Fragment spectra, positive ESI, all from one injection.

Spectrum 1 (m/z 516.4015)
over 33% at m/z 421.3463 [C30H45O+ (loss of C2H9NO3)] 463.3554 [C32H47O2+ (loss of 2 H2O + NH3)] 481.3691 [C32H49O3+ (loss of H2O + NH3)].
8 to 33% at m/z 109.0991 [C8H13+] 173.1321 [C13H17+] 187.1462 [C14H19+] 217.1938 [C16H25+] 403.3362 [C30H43+] 422.3502 439.3518 [C30H47O2+ (loss of C2H7NO2)] 455.3517 [C30H47O3+ (loss of C2H7NO)] 456.3554 482.3766.
up to 8% at m/z 175.1480 [C13H19+] 199.1423 215.1794 [C16H23+] 235.1685 [C15H23O2+] 499.3504.
-> Ion C32H54NO4+, likely [M+NH4]+ of C32H50O4; structure open. tR 673 s.

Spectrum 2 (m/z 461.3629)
over 33% at m/z 207.2099 [C15H27+] 415.3575 [C28H47O2+ (loss of CH2O2)] 425.3389 [C29H45O2+ (loss of 2 H2O)] 426.3405 433.3676 [C28H49O3+ (loss of CO)] 443.3485 [C29H47O3+ (loss of H2O)] 444.3540 461.3632 [precursor].
8 to 33% at m/z 95.0846 [C7H11+] 109.0999 [C8H13+] 111.1168 [C8H15+] 123.1160 [C9H15+] 191.1413 [C13H19O+] 207.1360 [C13H19O2+] 221.2267 [C16H29+] 397.3448 [C28H45O+ (loss of CH2O2 + H2O)] 427.3555 445.3602.
-> Ion formula C29H49O4+; adduct and structure open. tR 675 s.

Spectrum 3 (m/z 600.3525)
over 33% at m/z 151.1113 [C10H15O+] 267.1734 [C19H23O+] 295.1682 [C20H23O2+].
8 to 33% at m/z 225.1274 [C16H17O+] 227.1065 [C15H15O2+] 237.1258 [C17H17O+] 239.1067 [C16H15O2+] 249.1621 [C19H21+] 277.1586 [C20H21O+] 296.1706 313.1789 [C20H25O3+].
up to 8% at m/z 171.1162 [C13H15+] 173.0960 [C12H13O+] 211.1105 [C15H15O+] 239.1798 [C18H23+] 253.1229 [C17H17O2+] 355.1884 [C22H27O4+] 445.2757 [C23H41O8+].
-> Ion C34H50NO8+, likely [M+NH4]+ of C34H46O8; structure open. Class: Prenol lipids. tR 675 s.

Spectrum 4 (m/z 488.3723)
over 33% at m/z 453.3410 471.3466 [C30H47O4+ (loss of NH3)] 488.3704 [precursor].
8 to 33% at m/z 107.0844 [C8H11+] 109.1011 [C8H13+] 123.1163 [C9H15+] 133.1018 135.1153 [C10H15+] 147.1149 [C11H15+] 163.1458 [C12H19+] 207.1376 [C13H19O2+] 320.2278 425.3404 [C29H45O2+ (loss of CH5NO2)] 435.3273 [C30H43O2+ (loss of 2 H2O + NH3)] 454.3340 [C29H44NO3+ (loss of CH6O)] 454.3708 472.3489.
up to 8% at m/z 137.1275.
-> Ion C30H50NO4+, likely [M+NH4]+ of C30H46O4; structure open. tR 677 s.

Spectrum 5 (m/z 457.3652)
over 33% at m/z 397.3086 [C27H41O2+ (loss of C3H8O)] 421.3443 [C30H45O+ (loss of 2 H2O)] 439.3561 [C30H47O2+ (loss of H2O)].
8 to 33% at m/z 107.0846 [C8H11+] 133.0992 151.1114 [C10H15O+] 299.1984 [C20H27O2+] 301.2164 [C20H29O2+] 398.3129 411.3602 [C29H47O+ (loss of CH2O2)] 422.3484 440.3565.
up to 8% at m/z 109.1012 [C8H13+] 121.1013 123.1150 [C9H15+] 317.2474 [C21H33O2+] 335.2592 [C21H35O3+] 379.2957 [C27H39O+ (loss of C3H10O2)].
-> Ion formula C30H49O3+; adduct and structure open. tR 681 s.

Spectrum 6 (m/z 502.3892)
over 33% at m/z 467.3527 [C31H47O3+ (loss of H2O + NH3)] 485.3622 [C31H49O4+ (loss of NH3)].
8 to 33% at m/z 119.0846 [C9H11+] 179.1066 [C11H15O2+] 333.2420 [C21H33O3+] 449.3372 [C31H45O2+ (loss of 2 H2O + NH3)] 468.3528 486.3605 [C30H48NO4+ (loss of CH4)].
up to 8% at m/z 95.0862 [C7H11+] 109.0995 [C8H13+] 133.0988 137.1308 [C10H17+] 161.0963 [C11H13O+] 207.1395 [C13H19O2+] 305.2487 [C20H33O2+].
-> Ion C31H52NO4+, likely [M+NH4]+ of C31H48O4; structure open. tR 686 s.

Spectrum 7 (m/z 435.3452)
over 33% at m/z 371.3280 [C26H43O+ (loss of CH2O2 + H2O)] 399.3262 [C27H43O2+ (loss of 2 H2O)] 417.3321 [C27H45O3+ (loss of H2O)].
8 to 33% at m/z 123.0801 [C8H11O+] 293.2825 [C20H37O+] 353.3190 [C26H41+ (loss of CH6O4)] 372.3309 381.3162 [C27H41O+ (loss of 3 H2O)] 400.3273.
up to 8% at m/z 95.0845 [C7H11+] 207.2098 [C15H27+] 354.3177 382.3182 418.3423.
-> Ion formula probably C27H47O4+. tR 690 s.

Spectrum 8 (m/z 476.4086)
over 33% at m/z 441.3717 [C30H49O2+ (loss of H2O + NH3)] 459.3827 [C30H51O3+ (loss of NH3)].
8 to 33% at m/z 253.2156 [C16H29O2+] 423.3625 [C30H47O+ (loss of 2 H2O + NH3)] 460.3849.
up to 8% at m/z 442.3736.
-> Ion formula C30H54NO3+; adduct and structure open. tR 690 s.

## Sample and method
Sample origin: Euphorbia milii
Mass spectrometer: Maxis II q-TOF
Preparation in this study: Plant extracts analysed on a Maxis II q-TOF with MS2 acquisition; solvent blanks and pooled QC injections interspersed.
Data set: Various plant parts
MassIVE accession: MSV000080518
